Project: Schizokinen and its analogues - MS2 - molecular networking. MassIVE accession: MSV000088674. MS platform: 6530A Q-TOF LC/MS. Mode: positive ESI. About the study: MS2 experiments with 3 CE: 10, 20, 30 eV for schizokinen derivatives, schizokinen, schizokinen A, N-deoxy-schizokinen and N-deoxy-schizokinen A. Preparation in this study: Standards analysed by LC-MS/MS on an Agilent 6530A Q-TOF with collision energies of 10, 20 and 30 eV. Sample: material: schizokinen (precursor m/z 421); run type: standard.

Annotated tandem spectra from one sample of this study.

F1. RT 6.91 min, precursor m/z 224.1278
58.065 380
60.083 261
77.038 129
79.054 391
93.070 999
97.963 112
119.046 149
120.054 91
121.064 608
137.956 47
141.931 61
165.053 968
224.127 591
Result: Composition C12H18NO3+; not identified further.
Assigned peaks: 224.127 C12H18NO3+ (precursor) | 165.053 C9H9O3+ (loss of C3H9N) | 121.064 C8H9O+ | 93.070 C7H9+ | 79.054 C6H7+ | 77.038 C6H5+ | 58.065 C3H8N+
Candidates for C12H18NO3 [M]+, with the chance of each: tyrosine betaine, C[N+](C)(C)C(Cc1ccc(O)cc1)C(=O)O 0.10 | C[N+](C)(C)CC(OC(=O)O)c1ccccc1 (in silico) 0.05 | other 0.85

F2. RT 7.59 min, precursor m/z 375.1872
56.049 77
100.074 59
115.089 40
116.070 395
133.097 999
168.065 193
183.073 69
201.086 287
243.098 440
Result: Likely formula C15H26N4O7 ([M+H]+, ion C15H27N4O7+).
Assigned peaks: 243.098 C13H13N3O2+• | 201.086 C8H13N2O4+ | 168.065 C8H10NO3+ | 133.097 C5H13N2O2+ | 116.070 C5H10NO2+ | 56.049 C3H6N+
Candidates for C15H26N4O7 [M+H]+, with the chance of each: CC(=O)N(O)CCCNC(=O)CC(=O)CC(=O)NCCCN(O)C(C)=O (in silico) 0.22 | other 0.78

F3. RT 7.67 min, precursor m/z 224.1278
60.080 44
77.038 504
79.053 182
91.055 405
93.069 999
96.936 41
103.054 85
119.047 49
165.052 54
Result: Composition C12H18NO3+; not identified further.
Assigned peaks: 103.054 C8H7+ | 93.069 C7H9+ | 91.055 C7H7+ | 79.053 C6H7+ | 77.038 C6H5+ | 60.080 C3H10N+

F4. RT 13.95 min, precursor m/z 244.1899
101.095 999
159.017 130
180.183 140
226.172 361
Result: Composition C13H26NO3+; not identified further.
Assigned peaks: 101.095 C6H13O+
